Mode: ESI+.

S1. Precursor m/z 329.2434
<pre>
x=81.0705 y=54 C6H9+
x=83.0610 y=123 C4H7N2+
x=83.0861 y=31 C6H11+
x=84.0449 y=218 C4H6NO+
x=85.1017 y=36 C6H13+
x=93.0703 y=47 C7H9+
x=95.0860 y=79 C7H11+
x=97.1016 y=25 C7H13+
x=98.9846 y=55
x=101.0714 y=79 C4H9N2O+
x=107.0858 y=24 C8H11+
x=109.1015 y=58 C8H13+
x=121.1013 y=23
x=123.1169 y=61 C9H15+
x=129.0660 y=397 C5H9N2O2+
x=130.0500 y=999 C5H8NO3+
x=131.0535 y=59
x=133.1012 y=22 C10H13+
x=147.0764 y=357 C5H11N2O3+
x=183.1744 y=50 C12H23O+
x=200.2008 y=97 C12H26NO+
x=329.2426 y=27 C17H33N2O4+ (precursor)
</pre>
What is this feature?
Level 2: C17H32N2O4 | [M+H]+ | C(CCCCCCCCC)CC(=O)NC(CCC(N)=O)C(=O)O Chain isomers are possible. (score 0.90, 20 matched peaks). Observed at 4.7 min.

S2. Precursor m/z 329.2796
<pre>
x=81.0705 y=25
x=84.0814 y=999 C5H10N+
x=85.0290 y=25
x=85.0846 y=63
x=93.0703 y=14
x=95.0860 y=39
x=107.0857 y=17
x=109.1015 y=26
x=121.1013 y=19
x=123.0808 y=13
x=123.1174 y=14
x=125.0964 y=15
x=129.1023 y=32
x=130.0863 y=133 C6H12NO2+
x=138.1277 y=16
x=147.1127 y=76 C6H15N2O2+
x=177.1637 y=39
x=240.2320 y=207 C15H30NO+
x=241.2356 y=44
x=266.2476 y=153 C17H32NO+
x=267.2514 y=34
x=329.2796 y=303 C18H37N2O3+ (precursor)
</pre>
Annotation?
Likely formula C18H36N2O3 ([M+H]+, ion C18H37N2O3+). Class: Carboxylic acids and derivatives. Estimated probability 0.89. Observed at 4.3 min.
Chance of each structure for C18H36N2O3 [M+H]+: Lauroyl Lysine, CCCCCCCCCCCC(=O)NCCCCC(N)C(=O)O, p=0.26; Lys-C12:0, CCCCCCCCCCCC(=O)NC(CCCCN)C(=O)O, p=0.08; not listed, p=0.66

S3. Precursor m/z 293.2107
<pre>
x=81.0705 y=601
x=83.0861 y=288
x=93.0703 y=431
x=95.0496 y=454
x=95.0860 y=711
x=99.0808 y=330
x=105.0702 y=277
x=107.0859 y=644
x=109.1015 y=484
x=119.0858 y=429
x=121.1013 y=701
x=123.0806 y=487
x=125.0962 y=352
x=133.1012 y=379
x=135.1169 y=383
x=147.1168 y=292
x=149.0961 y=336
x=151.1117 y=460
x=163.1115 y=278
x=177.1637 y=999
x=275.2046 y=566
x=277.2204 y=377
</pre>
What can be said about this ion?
Unknown. Observed at 4.5 min.

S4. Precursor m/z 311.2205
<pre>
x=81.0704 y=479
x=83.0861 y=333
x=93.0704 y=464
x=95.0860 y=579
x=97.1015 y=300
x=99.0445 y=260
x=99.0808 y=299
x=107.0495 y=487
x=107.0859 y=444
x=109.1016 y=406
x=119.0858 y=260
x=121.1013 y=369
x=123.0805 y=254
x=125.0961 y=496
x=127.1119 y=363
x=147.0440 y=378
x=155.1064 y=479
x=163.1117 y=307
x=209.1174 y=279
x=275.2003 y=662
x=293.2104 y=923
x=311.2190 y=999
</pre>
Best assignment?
Unassigned. Observed at 4.6 min.

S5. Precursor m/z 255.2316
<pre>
x=81.0705 y=765 C6H9+
x=83.0861 y=999 C6H11+
x=85.1017 y=392 C6H13+
x=93.0704 y=416 C7H9+
x=95.0860 y=731 C7H11+
x=97.0652 y=423 C6H9O+
x=97.1016 y=810 C7H13+
x=107.0859 y=478 C8H11+
x=109.1015 y=462 C8H13+
x=111.0807 y=302 C7H11O+
x=111.1171 y=261 C8H15+
x=121.1014 y=629 C9H13+
x=123.1170 y=301 C9H15+
x=125.0962 y=323 C8H13O+
x=135.1169 y=757 C10H15+
x=139.1117 y=348 C9H15O+
x=149.1325 y=648
x=153.1273 y=306 C10H17O+
x=163.1481 y=432
x=167.1429 y=209 C11H19O+
x=219.2106 y=897 C16H27+
x=237.2211 y=493 C16H29O+
</pre>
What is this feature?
Ion formula C16H31O2+; adduct and structure open. Class: Fatty Acyls. Estimated probability 1.00. Observed at 5.3 min.

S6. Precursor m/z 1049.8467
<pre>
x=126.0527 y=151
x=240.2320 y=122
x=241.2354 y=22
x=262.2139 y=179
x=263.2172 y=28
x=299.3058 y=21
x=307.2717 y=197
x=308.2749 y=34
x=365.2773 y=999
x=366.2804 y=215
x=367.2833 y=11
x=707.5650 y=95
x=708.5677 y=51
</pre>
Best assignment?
Not annotated. Observed at 4.3 min.

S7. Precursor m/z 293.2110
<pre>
x=81.0704 y=102 C6H9+
x=93.0703 y=70 C7H9+
x=95.0496 y=156 C6H7O+
x=95.0860 y=106 C7H11+
x=99.0809 y=87 C6H11O+
x=107.0858 y=73 C8H11+
x=109.1015 y=61 C8H13+
x=119.0858 y=57 C9H11+
x=121.1014 y=65 C9H13+
x=133.1012 y=58 C10H13+
x=135.1169 y=49 C10H15+
x=149.0961 y=57 C10H13O+
x=151.1117 y=573 C10H15O+
x=152.1151 y=67
x=163.1117 y=59 C11H15O+
x=165.1274 y=66 C11H17O+
x=177.1273 y=78 C12H17O+
x=223.1328 y=57 C13H19O3+
x=249.2212 y=119 C17H29O+
x=275.2005 y=100 C18H27O2+
x=277.2160 y=423
x=293.2108 y=999 C18H29O3+ (precursor)
</pre>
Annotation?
Ion formula C18H29O3+; adduct and structure open. Class: Fatty Acyls. Estimated probability 1.00. Observed at 5.1 min.

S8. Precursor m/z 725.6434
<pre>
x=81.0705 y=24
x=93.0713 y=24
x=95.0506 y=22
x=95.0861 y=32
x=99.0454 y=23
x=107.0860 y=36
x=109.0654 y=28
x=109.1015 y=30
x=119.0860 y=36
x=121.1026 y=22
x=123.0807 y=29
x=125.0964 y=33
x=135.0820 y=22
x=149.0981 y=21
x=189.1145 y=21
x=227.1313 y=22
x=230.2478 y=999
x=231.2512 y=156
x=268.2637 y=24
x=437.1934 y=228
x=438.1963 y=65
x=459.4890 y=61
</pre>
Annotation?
Unassigned. Observed at 4.9 min.

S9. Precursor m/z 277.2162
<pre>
x=81.0705 y=136 C6H9+
x=91.0547 y=191 C7H7+
x=93.0704 y=109 C7H9+
x=95.0860 y=141 C7H11+
x=105.0703 y=171 C8H9+
x=107.0858 y=114 C8H11+
x=109.1014 y=103 C8H13+
x=117.0701 y=179 C9H9+
x=119.0858 y=88 C9H11+
x=121.1014 y=113 C9H13+
x=125.0962 y=106 C8H13O+
x=131.0492 y=88 C9H7O+
x=133.1013 y=97 C10H13+
x=135.1170 y=98 C10H15+
x=137.0597 y=224 C8H9O2+
x=145.0648 y=323 C10H9O+
x=149.0232 y=98
x=149.1326 y=112 C11H17+
x=177.0910 y=999 C11H13O2+
x=178.0943 y=155
x=233.1326 y=209
x=277.2170 y=247 C18H29O2+ (precursor)
</pre>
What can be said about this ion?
Ion formula C18H29O2+; adduct and structure open. Estimated probability 1.00. Observed at 4.4 min.

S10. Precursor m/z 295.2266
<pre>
x=79.0549 y=355 C6H7+
x=81.0705 y=864 C6H9+
x=83.0861 y=332 C6H11+
x=93.0704 y=601 C7H9+
x=95.0860 y=788 C7H11+
x=99.0810 y=523 C6H11O+
x=107.0871 y=650
x=109.0663 y=324
x=109.1015 y=658 C8H13+
x=111.0808 y=364 C7H11O+
x=119.0858 y=412 C9H11+
x=121.1013 y=559 C9H13+
x=123.0822 y=391
x=125.0963 y=445 C8H13O+
x=133.0648 y=999 C9H9O+
x=133.1012 y=429 C10H13+
x=135.1169 y=445 C10H15+
x=149.1325 y=384 C11H17+
x=151.1118 y=375 C10H15O+
x=277.2206 y=770
x=279.2001 y=697
x=295.2310 y=356
</pre>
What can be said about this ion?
Likely formula C18H30O3 ([M+H]+, ion C18H31O3+). Estimated probability 0.91. Observed at 4.5 min.

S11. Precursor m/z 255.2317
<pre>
x=81.0704 y=761 C6H9+
x=83.0861 y=992 C6H11+
x=85.1017 y=452 C6H13+
x=93.0703 y=408 C7H9+
x=95.0859 y=744 C7H11+
x=97.0652 y=416 C6H9O+
x=97.1016 y=825 C7H13+
x=107.0858 y=503 C8H11+
x=109.1015 y=507 C8H13+
x=111.0807 y=344 C7H11O+
x=111.1171 y=267 C8H15+
x=121.1013 y=665 C9H13+
x=123.1169 y=337 C9H15+
x=125.0962 y=352 C8H13O+
x=135.1168 y=777 C10H15+
x=139.1117 y=394 C9H15O+
x=149.1324 y=696
x=153.1273 y=309 C10H17O+
x=163.1480 y=475
x=167.1429 y=228 C11H19O+
x=219.2106 y=999 C16H27+
x=237.2211 y=491 C16H29O+
</pre>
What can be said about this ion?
Ion formula C16H31O2+; adduct and structure open. Class: Fatty Acyls. Estimated probability 1.00. Observed at 5.2 min.

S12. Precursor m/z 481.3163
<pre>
x=75.0447 y=999 C3H7O2+
x=87.0446 y=257 C4H7O2+
x=101.0601 y=157 C5H9O2+
x=105.0702 y=226 C8H9+
x=119.0857 y=304 C9H11+
x=129.0547 y=340 C6H9O3+
x=131.0704 y=830 C6H11O3+
x=133.1013 y=298 C10H13+
x=145.1012 y=158 C11H13+
x=147.1168 y=357 C11H15+
x=149.0809 y=426 C6H13O4+
x=159.1168 y=335 C12H15+
x=161.1324 y=353 C12H17+
x=173.1325 y=299 C13H17+
x=175.1482 y=174 C13H19+
x=185.1324 y=163 C14H17+
x=199.1485 y=137 C15H19+
x=241.1948 y=233 C18H25+
x=259.2054 y=182 C18H27O+
x=333.2421 y=499 C21H33O3+
x=334.2455 y=130
x=463.3056 y=126 C27H43O6+
</pre>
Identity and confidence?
Tentative composition C27H45O7+. Estimated probability 0.63. Observed at 5.1 min.

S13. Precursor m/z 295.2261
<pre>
x=79.0548 y=245 C6H7+
x=81.0704 y=784 C6H9+
x=83.0861 y=417 C6H11+
x=93.0704 y=571 C7H9+
x=95.0860 y=752 C7H11+
x=97.1016 y=312 C7H13+
x=99.0809 y=349 C6H11O+
x=105.0703 y=240 C8H9+
x=107.0858 y=501 C8H11+
x=109.1015 y=551 C8H13+
x=119.0858 y=333 C9H11+
x=121.1014 y=477 C9H13+
x=125.0963 y=323 C8H13O+
x=127.1118 y=256 C8H15O+
x=133.1012 y=297 C10H13+
x=135.1169 y=436 C10H15+
x=137.0962 y=243 C9H13O+
x=149.1325 y=269 C11H17+
x=151.1118 y=288 C10H15O+
x=277.2159 y=999 C18H29O2+
x=279.2359 y=444
x=295.2257 y=507 C18H31O3+ (precursor)
</pre>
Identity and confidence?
Ion formula C18H31O3+; adduct and structure open. Estimated probability 1.00. Observed at 5.0 min.

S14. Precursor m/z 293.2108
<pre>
x=79.0548 y=370 C6H7+
x=81.0705 y=654 C6H9+
x=83.0861 y=376 C6H11+
x=93.0704 y=539 C7H9+
x=95.0496 y=411 C6H7O+
x=95.0870 y=664
x=99.0809 y=645 C6H11O+
x=105.0714 y=340
x=107.0859 y=621 C8H11+
x=109.1015 y=558 C8H13+
x=119.0858 y=404 C9H11+
x=121.1014 y=539 C9H13+
x=125.0963 y=496 C8H13O+
x=133.1013 y=457 C10H13+
x=135.1168 y=458 C10H15+
x=147.1169 y=350 C11H15+
x=151.1117 y=937 C10H15O+
x=163.1140 y=360
x=179.1066 y=421 C11H15O2+
x=275.2021 y=562 C18H27O2+
x=277.2207 y=721
x=293.2110 y=999 C18H29O3+ (precursor)
</pre>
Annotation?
Ion formula C18H29O3+; adduct and structure open. Class: Fatty Acyls. Estimated probability 1.00. Observed at 4.7 min.

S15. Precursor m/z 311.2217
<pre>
x=81.0705 y=652 C6H9+
x=83.0862 y=355 C6H11+
x=93.0704 y=577 C7H9+
x=95.0860 y=999 C7H11+
x=97.1018 y=288 C7H13+
x=99.0445 y=473 C5H7O2+
x=99.0810 y=377 C6H11O+
x=105.0704 y=330 C8H9+
x=107.0859 y=491 C8H11+
x=109.1015 y=712 C8H13+
x=111.0806 y=296 C7H11O+
x=119.0858 y=403 C9H11+
x=121.1014 y=459 C9H13+
x=123.0806 y=350 C8H11O+
x=125.0962 y=424 C8H13O+
x=133.1012 y=475 C10H13+
x=135.1170 y=325 C10H15+
x=137.0963 y=345 C9H13O+
x=151.1118 y=297 C10H15O+
x=155.1066 y=594 C9H15O2+
x=275.2003 y=590 C18H27O2+
x=293.2107 y=971 C18H29O3+
</pre>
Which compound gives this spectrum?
Ion formula C18H31O4+; adduct and structure open. Class: Fatty Acyls. Estimated probability 1.00. Observed at 4.7 min.

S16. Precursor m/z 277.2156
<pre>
x=81.0705 y=831 C6H9+
x=91.0547 y=451 C7H7+
x=93.0704 y=563 C7H9+
x=95.0860 y=999 C7H11+
x=105.0702 y=556 C8H9+
x=107.0859 y=615 C8H11+
x=109.0651 y=279 C7H9O+
x=109.1016 y=678 C8H13+
x=117.0701 y=395 C9H9+
x=119.0858 y=338 C9H11+
x=121.1014 y=986 C9H13+
x=123.0806 y=362 C8H11O+
x=123.1169 y=295 C9H15+
x=125.0962 y=494 C8H13O+
x=133.1012 y=354 C10H13+
x=135.1168 y=538 C10H15+
x=149.0234 y=407
x=149.1325 y=422 C11H17+
x=175.1485 y=331 C13H19+
x=176.1094 y=291
x=177.1637 y=601 C13H21+
x=233.1329 y=425
</pre>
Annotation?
Ion formula C18H29O2+; adduct and structure open. Estimated probability 1.00. Observed at 4.5 min.

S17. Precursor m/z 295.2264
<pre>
x=79.0548 y=291 C6H7+
x=81.0705 y=769 C6H9+
x=83.0861 y=357 C6H11+
x=93.0704 y=542 C7H9+
x=95.0860 y=631 C7H11+
x=97.1016 y=426 C7H13+
x=99.0808 y=275 C6H11O+
x=107.0859 y=455 C8H11+
x=109.1015 y=517 C8H13+
x=111.0807 y=268 C7H11O+
x=121.1014 y=407 C9H13+
x=125.0962 y=404 C8H13O+
x=133.1013 y=279 C10H13+
x=135.1169 y=352 C10H15+
x=147.1167 y=254 C11H15+
x=149.1325 y=237 C11H17+
x=151.1117 y=235 C10H15O+
x=189.1121 y=246
x=277.2160 y=999 C18H29O2+
x=278.2194 y=239
x=279.2315 y=486
x=295.2264 y=446 C18H31O3+ (precursor)
</pre>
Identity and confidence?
Ion formula C18H31O3+; adduct and structure open. Estimated probability 1.00. Observed at 4.9 min.

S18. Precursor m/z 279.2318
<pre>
x=81.0705 y=954 C6H9+
x=83.0861 y=94 C6H11+
x=93.0703 y=127 C7H9+
x=95.0860 y=999 C7H11+
x=96.0892 y=88
x=107.0859 y=126 C8H11+
x=109.1015 y=447 C8H13+
x=121.1014 y=136 C9H13+
x=123.1170 y=282 C9H15+
x=131.0856 y=77 C10H11+
x=133.1012 y=78 C10H13+
x=135.1169 y=113 C10H15+
x=137.1325 y=180 C10H17+
x=149.1325 y=75 C11H17+
x=151.1481 y=75 C11H19+
x=167.0855 y=95
x=173.1324 y=107
x=195.0804 y=97
x=223.0752 y=213
x=251.0701 y=130
x=261.2212 y=74 C18H29O+
x=279.2315 y=391 C18H31O2+ (precursor)
</pre>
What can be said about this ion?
Ion formula C18H31O2+; adduct and structure open. Class: Fatty Acyls. Estimated probability 1.00. Observed at 5.2 min.

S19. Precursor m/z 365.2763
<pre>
x=95.0861 y=6
x=109.1014 y=5
x=126.0527 y=478 C4H9NNaO2+
x=127.0562 y=24
x=183.1745 y=7
x=240.2321 y=266 C15H30NO+
x=241.2355 y=52
x=262.2140 y=406 C15H29NNaO+
x=263.2175 y=89
x=307.2718 y=531 C17H36N2NaO+
x=308.2748 y=119
x=309.2791 y=7
x=321.2880 y=10
x=365.2773 y=999 C19H38N2NaO3+ (precursor)
</pre>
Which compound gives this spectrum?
Lauramidopropyl betaine, CCCCCCCCCCCC(=O)NCCC[N+](C)(C)CC(=O)[O-] or a close isomer (C19H38N2O3, [M+Na]+). Class: Carboxylic acids and derivatives. Estimated probability 0.93. Observed at 4.3 min.
Chance of each structure for C19H38N2O3 [M+Na]+: Lauramidopropyl betaine, CCCCCCCCCCCC(=O)NCCC[N+](C)(C)CC(=O)[O-], p=0.93; not listed, p=0.07

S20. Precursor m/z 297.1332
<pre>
x=79.0548 y=23
x=81.0705 y=56 C6H9+
x=83.0497 y=27
x=83.0861 y=25
x=93.0703 y=26
x=95.0860 y=59 C7H11+
x=97.1016 y=22
x=99.0809 y=27
x=105.0702 y=29
x=107.0859 y=45 C8H11+
x=109.1016 y=38
x=111.0442 y=19
x=121.1013 y=33
x=123.0807 y=21
x=129.0548 y=28
x=133.0649 y=999 C9H9O+
x=134.0682 y=114
x=135.1169 y=17
x=151.0754 y=29
x=163.1481 y=23
x=279.1955 y=16
x=279.2317 y=42
</pre>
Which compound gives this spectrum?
Likely formula C15H20O6 ([M+H]+, ion C15H21O6+). Estimated probability 0.75. Observed at 4.8 min.

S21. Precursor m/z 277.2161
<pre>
x=79.0548 y=187 C6H7+
x=81.0705 y=459 C6H9+
x=83.0862 y=122 C6H11+
x=91.0547 y=344 C7H7+
x=93.0704 y=426 C7H9+
x=95.0860 y=429 C7H11+
x=99.0809 y=108 C6H11O+
x=105.0702 y=167 C8H9+
x=107.0859 y=336 C8H11+
x=109.1015 y=277 C8H13+
x=119.0858 y=194 C9H11+
x=121.1014 y=295 C9H13+
x=123.1171 y=155 C9H15+
x=133.1013 y=199 C10H13+
x=135.1169 y=296 C10H15+
x=145.1012 y=109 C11H13+
x=147.1168 y=155 C11H15+
x=149.0235 y=152
x=149.1326 y=199 C11H17+
x=161.1325 y=136 C12H17+
x=259.2094 y=127
x=277.2162 y=999 C18H29O2+ (precursor)
</pre>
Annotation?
Ion formula C18H29O2+; adduct and structure open. Estimated probability 1.00. Observed at 5.0 min.

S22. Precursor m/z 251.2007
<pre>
x=79.0548 y=130 C6H7+
x=81.0705 y=344 C6H9+
x=83.0861 y=161 C6H11+
x=93.0704 y=288 C7H9+
x=95.0860 y=406 C7H11+
x=97.1016 y=149 C7H13+
x=99.0809 y=999 C6H11O+
x=107.0859 y=239 C8H11+
x=109.1015 y=277 C8H13+
x=117.0913 y=125 C6H13O2+
x=119.0858 y=175 C9H11+
x=121.1014 y=224 C9H13+
x=123.1170 y=136 C9H15+
x=133.1012 y=188 C10H13+
x=135.1169 y=745 C10H15+
x=137.0961 y=208 C9H13O+
x=147.1168 y=127 C11H15+
x=153.1274 y=173 C10H17O+
x=217.1950 y=223
x=233.1897 y=153 C16H25O+
x=235.2056 y=163
x=251.2005 y=679 C16H27O2+ (precursor)
</pre>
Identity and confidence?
Ion formula C16H27O2+; adduct and structure open. Estimated probability 1.00. Observed at 5.2 min.

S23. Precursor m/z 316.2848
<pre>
x=81.0705 y=270 C6H9+
x=83.0861 y=245 C6H11+
x=93.0704 y=102 C7H9+
x=95.0860 y=337 C7H11+
x=97.1017 y=288 C7H13+
x=107.0858 y=96 C8H11+
x=109.1015 y=192 C8H13+
x=111.1173 y=121 C8H15+
x=113.0602 y=80 C6H9O2+
x=121.1013 y=129 C9H13+
x=123.1170 y=92 C9H15+
x=125.0963 y=69 C8H13O+
x=133.1012 y=81 C10H13+
x=135.1170 y=104 C10H15+
x=245.2264 y=119 C18H29+
x=250.2527 y=182 C17H32N+
x=263.2408 y=124
x=278.2480 y=121
x=280.2634 y=999 C18H34NO+
x=281.2674 y=245
x=298.2738 y=78 C18H36NO2+
x=299.2087 y=176
</pre>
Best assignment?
Ion formula C18H38NO3+; adduct and structure open. Class: Fatty Acyls. Estimated probability 0.96. Observed at 4.7 min.

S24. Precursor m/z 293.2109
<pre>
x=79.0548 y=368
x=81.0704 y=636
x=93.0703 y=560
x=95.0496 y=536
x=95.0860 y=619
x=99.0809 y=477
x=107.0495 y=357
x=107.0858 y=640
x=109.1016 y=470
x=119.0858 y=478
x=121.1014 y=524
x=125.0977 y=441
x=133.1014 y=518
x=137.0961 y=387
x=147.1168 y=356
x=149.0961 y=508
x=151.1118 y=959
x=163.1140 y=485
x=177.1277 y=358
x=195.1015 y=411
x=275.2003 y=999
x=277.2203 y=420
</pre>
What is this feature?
Unknown. Observed at 4.6 min.

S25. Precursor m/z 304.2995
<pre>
x=91.0547 y=445 C7H7+
x=92.0580 y=36
x=212.2372 y=256 C14H30N+
x=213.2405 y=42
x=304.2997 y=999 C21H38N+ (precursor)
</pre>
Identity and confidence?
Benzododecinium, CCCCCCCCCCCC[N+](C)(C)Cc1ccccc1 or a close isomer (C21H38N, [M]+). Estimated probability 0.97. Observed at 5.3 min.
Chance of each structure for C21H38N [M]+: Benzododecinium, CCCCCCCCCCCC[N+](C)(C)Cc1ccccc1, p=0.97; not listed, p=0.03

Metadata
Organism or sample type: Homo sapiens
Acquired on: Q Exactive
Preparation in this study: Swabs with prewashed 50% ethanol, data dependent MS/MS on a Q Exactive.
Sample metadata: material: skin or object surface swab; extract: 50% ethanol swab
Project: MS Group 4 Person 4.1 through 4.4
MassIVE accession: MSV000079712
